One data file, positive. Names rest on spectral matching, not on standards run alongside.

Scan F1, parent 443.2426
Dominant (40-100%) at m/z 95.049 [C6H7O+]	425.232 [C26H33O5+ (H2O lost)].
Intermediate (10-40%) at m/z 389.210 [C26H29O3+ (3 H2O lost)]	407.222 [C26H31O4+ (2 H2O lost)]	426.237	443.243 [C26H35O6+ (precursor)].
Minor (0-10%) at m/z 159.082	161.097	170.106	183.116 [C14H15+]	197.131	211.112	227.109	233.113	253.122	255.138 [C17H19O2+ (C9H16O4 lost)]	257.122	269.114	271.130	288.139	289.147	301.162	305.153	313.179 [C20H25O3+ (C6H10O3 lost)]	323.164 [C21H23O3+ (C5H12O3 lost)]	329.177	331.183	339.157 [C21H23O4+ (C5H12O2 lost)]	347.169	347.187	365.172	365.208	366.219	382.215	408.223	427.247.
Annotation: Ion formula C26H35O6+; adduct and structure open. RT = 249 s

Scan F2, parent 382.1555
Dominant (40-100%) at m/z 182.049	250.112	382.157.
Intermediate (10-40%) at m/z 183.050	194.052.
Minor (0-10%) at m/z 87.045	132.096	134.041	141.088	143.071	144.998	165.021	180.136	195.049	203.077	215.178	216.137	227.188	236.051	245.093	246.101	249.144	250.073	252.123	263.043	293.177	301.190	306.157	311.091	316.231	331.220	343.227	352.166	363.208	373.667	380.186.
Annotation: Unassigned. RT = 245 s

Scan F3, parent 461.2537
Dominant (40-100%) at m/z 303.159 [C18H23O4+ (C8H14O3 lost)]	355.227 [C23H31O3+ (C3H6O4 lost)]	425.232 [C26H33O5+ (2 H2O lost)].
Intermediate (10-40%) at m/z 81.033 [C5H5O+]	157.101 [C12H13+]	171.116 [C13H15+]	183.117 [C14H15+]	197.131 [C15H17+]	257.153 [C17H21O2+]	273.185 [C18H25O2+ (C8H12O5 lost)]	285.149 [C18H21O3+ (C8H16O4 lost)]	337.217 [C23H29O2+ (C3H8O5 lost)]	343.188 [C21H27O4+ (C5H10O3 lost)]	349.179 [C23H25O3+ (C3H12O4 lost)]	356.230	365.210 [C24H29O3+ (C2H8O4 lost)]	367.190 [C23H27O4+ (C3H10O3 lost)]	383.222 [C24H31O4+ (C2H6O3 lost)]	385.200 [C23H29O5+ (C3H8O2 lost)]	407.219 [C26H31O4+ (3 H2O lost)]	426.236	443.241 [C26H35O6+ (H2O lost)]	461.253 [C26H37O7+ (precursor)].
Minor (0-10%) at m/z 169.101 [C13H13+]	187.148 [C14H19+]	213.162 [C16H21+]	217.086 [C13H13O3+]	217.122 [C14H17O2+]	225.127 [C16H17O+]	243.138 [C16H19O2+]	274.189	283.170 [C19H23O2+ (C7H14O5 lost)]	295.205 [C21H27O+ (C5H10O6 lost)]	325.180 [C21H25O3+ (C5H12O4 lost)]	339.195 [C22H27O3+ (C4H10O4 lost)]	386.204.
Annotation: Ion formula C26H37O7+; adduct and structure open. RT = 261 s

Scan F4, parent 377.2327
Dominant (40-100%) at m/z 295.205 [C21H27O+ (CH6O4 lost)]	313.214 [C21H29O2+ (CH2O2 + H2O lost)]	331.228	359.219 [C22H31O4+ (H2O lost)]	377.232 [C22H33O5+ (precursor)].
Intermediate (10-40%) at m/z 169.099	185.095 [C13H13O+ (C9H20O4 lost)]	235.149	253.194 [C19H25+ (C3H8O5 lost)]	277.195 [C21H25+ (CH8O5 lost)]	314.218	323.201 [C22H27O2+ (3 H2O lost)]	329.211 [C21H29O3+ (CH4O2 lost)]	332.233	360.225	375.213.
Minor (0-10%) at m/z 121.102 [C9H13+]	131.083	157.100 [C12H13+]	159.115	170.104	181.101 [C14H13+ (C8H20O5 lost)]	183.114	187.113	195.116 [C15H15+ (C7H18O5 lost)]	211.147 [C16H19+ (C6H14O5 lost)]	221.130	239.181	252.185	253.157	255.175 [C18H23O+ (C4H10O4 lost)]	257.191	296.207	311.196	341.207	357.209.
Annotation: Likely formula C22H32O5 ([M+H]+, ion C22H33O5+). RT = 228 s

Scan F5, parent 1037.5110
Dominant (40-100%) at m/z 423.216 [C26H31O5+]	441.228 [C26H33O6+]	483.238 [C28H35O7+]	501.248 [C28H37O8+].
Intermediate (10-40%) at m/z 95.048 [C6H7O+]	335.199 [C23H27O2+]	337.178 [C22H25O3+]	353.210 [C23H29O3+]	363.194 [C24H27O3+]	381.206 [C24H29O4+]	405.206 [C26H29O4+]	424.221	442.231	459.236 [C26H35O7+]	484.242	502.250.
Minor (0-10%) at m/z 215.105	269.153 [C18H21O2+]	273.185 [C18H25O2+]	283.165	293.189 [C21H25O+]	307.204 [C22H27O+]	311.164 [C20H23O3+]	329.173 [C20H25O4+]	336.208	345.179	354.216	364.201	377.210 [C25H29O3+]	399.217 [C24H31O5+]	406.208	503.252	519.258 [C28H39O9+]	1001.497	1019.504	1020.498.
Annotation: Ion formula C56H77O18+; adduct and structure open. RT = 252 s

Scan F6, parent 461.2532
Dominant (40-100%) at m/z 303.159 [C18H23O4+ (C8H14O3 lost)]	355.226 [C23H31O3+ (C3H6O4 lost)]	425.233 [C26H33O5+ (2 H2O lost)].
Intermediate (10-40%) at m/z 81.033 [C5H5O+]	157.101 [C12H13+]	171.116 [C13H15+]	183.116 [C14H15+]	187.148 [C14H19+]	197.132 [C15H17+]	213.163 [C16H21+]	225.127 [C16H17O+]	243.138 [C16H19O2+]	257.153 [C17H21O2+]	273.185 [C18H25O2+ (C8H12O5 lost)]	285.147 [C18H21O3+ (C8H16O4 lost)]	325.179 [C21H25O3+ (C5H12O4 lost)]	337.217	343.190 [C21H27O4+ (C5H10O3 lost)]	349.179 [C23H25O3+ (C3H12O4 lost)]	356.230	365.211 [C24H29O3+ (C2H8O4 lost)]	367.190 [C23H27O4+ (C3H10O3 lost)]	383.223 [C24H31O4+ (C2H6O3 lost)]	385.201 [C23H29O5+ (C3H8O2 lost)]	407.220 [C26H31O4+ (3 H2O lost)]	426.236	443.242 [C26H35O6+ (H2O lost)]	461.253 [C26H37O7+ (precursor)].
Minor (0-10%) at m/z 145.102 [C11H13+]	161.132 [C12H17+]	169.101 [C13H13+]	203.106 [C13H15O2+]	217.121 [C14H17O2+]	304.162	307.170	339.196 [C22H27O3+ (C4H10O4 lost)].
Annotation: Ion formula C26H37O7+; adduct and structure open. RT = 262 s

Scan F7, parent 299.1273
Dominant (40-100%) at m/z 107.048 [C7H7O+ from *Cc1cccc(O)c1]	133.064 [C9H9O+ (C9H10O3 lost)]	281.118 [C18H17O3+ (H2O lost)]	299.128 [C18H19O4+ (precursor)].
Intermediate (10-40%) at m/z 134.068	145.064 [C10H9O+ (C8H10O3 lost)]	253.122 [C17H17O2+ (CH2O2 lost)]	263.108	264.109	282.120.
Minor (0-10%) at m/z 77.036	105.069 [C8H9+ (C10H10O4 lost)]	108.052	121.062	135.072	146.066	147.078	149.057	156.060	159.077	161.062	173.062	235.112 [C17H15O+ (CH2O2 + H2O lost)]	245.094	254.125	263.070.
Annotation: [M+H]+, C18H18O4, C1(Cc2cccc(O)c2)C(=O)OCC1Cc1cccc(O)c1, Enterolactone [level 2]. (Lignans, neolignans and related compounds / Furanoid lignans). RT = 242 s

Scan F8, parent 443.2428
Dominant (40-100%) at m/z 95.049 [C6H7O+]	425.233 [C26H33O5+ (H2O lost)].
Intermediate (10-40%) at m/z 269.118	323.162 [C21H23O3+ (C5H12O3 lost)]	389.214	407.226	426.241 [C26H34O5+•]	427.247	443.242 [C26H35O6+ (precursor)].
Minor (0-10%) at m/z 119.083	121.100 [C9H13+]	127.076	145.065 [C10H9O+]	155.089	171.116 [C13H15+]	185.096 [C13H13O+]	205.122 [C13H17O2+]	206.112	223.110	231.137 [C15H19O2+]	243.138 [C16H19O2+]	255.139	259.151	263.139	271.132 [C17H19O3+ (C9H16O3 lost)]	277.159 [C20H21O+ (C6H14O5 lost)]	281.149	287.135	313.180 [C20H25O3+ (C6H10O3 lost)]	329.177	331.189 [C20H27O4+ (C6H8O2 lost)]	347.193	365.215	379.225 [C25H31O3+ (CH2O2 + H2O lost)]	391.225	428.253.
Annotation: Ion formula C26H35O6+; adduct and structure open. RT = 250 s

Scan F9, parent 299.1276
Dominant (40-100%) at m/z 107.048 [C7H7O+ from *Cc1cccc(O)c1]	133.064 [C9H9O+ (C9H10O3 lost)]	281.116 [C18H17O3+ (H2O lost)].
Intermediate (10-40%) at m/z 134.070	145.065 [C10H9O+ (C8H10O3 lost)]	263.106 [C18H15O2+ (2 H2O lost)]	299.129 [C18H19O4+ (precursor)].
Minor (0-10%) at m/z 108.051	121.064 [C8H9O+ (C10H10O3 lost)]	146.068	147.084	149.059 [C9H9O2+ (C9H10O2 lost)]	155.058	159.082	160.080	187.070	191.061	235.113	245.094	248.081	253.123	254.122	264.109	282.121.
Annotation: Enterolactone, C18H18O4, [M+H]+, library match (level 2). SMILES Oc1cccc(CC2COC(=O)C2Cc2cccc(O)c2)c1. Compound class: Furanoid lignans. RT = 242 s

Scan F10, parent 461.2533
Dominant (40-100%) at m/z 461.253 [C26H37O7+ (precursor)].
Intermediate (10-40%) at m/z 95.049 [C6H7O+]	389.209 [C26H29O3+ (H8O4 lost)]	407.220 [C26H31O4+ (3 H2O lost)]	408.226	425.231 [C26H33O5+ (2 H2O lost)]	443.243 [C26H35O6+ (H2O lost)]	459.234.
Minor (0-10%) at m/z 145.063	147.080 [C10H11O+]	159.080 [C11H11O+]	171.080 [C12H11O+]	173.096 [C12H13O+]	183.113	185.095 [C13H13O+]	205.089	209.149	211.107	219.101 [C13H15O3+]	229.122 [C15H17O2+]	283.129	297.151	307.160	311.162 [C20H23O3+ (C6H14O4 lost)]	327.183	339.197	349.181	363.233	365.174 [C23H25O4+ (C3H12O3 lost)]	379.223	390.211	423.224	426.237	441.228	444.248	459.272.
Annotation: Likely formula C26H36O7 ([M+H]+, ion C26H37O7+). RT = 255 s

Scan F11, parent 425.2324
Dominant (40-100%) at m/z 95.048 [C6H7O+]	407.223 [C26H31O4+ (H2O lost)]	425.232 [C26H33O5+ (precursor)].
Intermediate (10-40%) at m/z 263.142 [C19H19O+ (C7H14O4 lost)]	335.199 [C23H27O2+ (C3H6O3 lost)]	339.158 [C21H23O4+ (C5H10O lost)]	347.169	365.175 [C23H25O4+ (C3H8O lost)]	365.209 [C24H29O3+ (C2H4O2 lost)]	366.218 [C24H30O3+•]	389.212 [C26H29O3+ (2 H2O lost)]	408.230 [C26H32O4+•].
Minor (0-10%) at m/z 96.051	127.076 [C7H11O2+]	145.099	183.117 [C14H15+]	209.099	211.110 [C15H15O+]	223.148 [C17H19+]	229.120	231.128	233.152	251.141	255.137 [C17H19O2+ (C9H14O3 lost)]	269.153 [C18H21O2+ (C8H12O3 lost)]	274.138	277.119	281.192	295.132 [C19H19O3+ (C7H14O2 lost)]	297.150	299.164 [C19H23O3+ (C7H10O2 lost)]	305.166	313.179 [C20H25O3+ (C6H8O2 lost)]	317.154	323.160	329.175 [C20H25O4+ (C6H8O lost)].
Annotation: Ion formula C26H33O5+; adduct and structure open. RT = 249 s

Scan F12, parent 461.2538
Dominant (40-100%) at m/z 461.254 [C26H37O7+ (precursor)].
Intermediate (10-40%) at m/z 95.048 [C6H7O+]	389.211 [C26H29O3+ (H8O4 lost)]	407.220 [C26H31O4+ (3 H2O lost)]	425.235	443.243 [C26H35O6+ (H2O lost)].
Minor (0-10%) at m/z 99.043 [C5H7O2+]	157.102	169.101 [C13H13+]	171.080 [C12H11O+]	171.115	173.096 [C12H13O+]	185.095 [C13H13O+]	207.121 [C9H19O5+]	211.117 [C8H19O6+]	217.083	223.110 [C16H15O+]	225.124	227.104	233.147	237.124	277.161	283.131 [C18H19O3+ (C8H18O4 lost)]	305.154	307.167	319.169	361.214 [C25H29O2+ (CH8O5 lost)]	363.229	365.176 [C23H25O4+ (C3H12O3 lost)]	379.225 [C25H31O3+ (CH6O4 lost)]	380.232	390.217	408.224	426.235	444.247	459.235.
Annotation: Likely formula C26H36O7 ([M+H]+, ion C26H37O7+). RT = 256 s

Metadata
Organism or sample type: Homo sapiens
Mass spectrometer: maXis
Study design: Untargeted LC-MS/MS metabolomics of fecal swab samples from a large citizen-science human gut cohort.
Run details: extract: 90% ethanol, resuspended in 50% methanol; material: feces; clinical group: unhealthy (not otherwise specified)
Dataset: AmericanGut3K dataset
MassIVE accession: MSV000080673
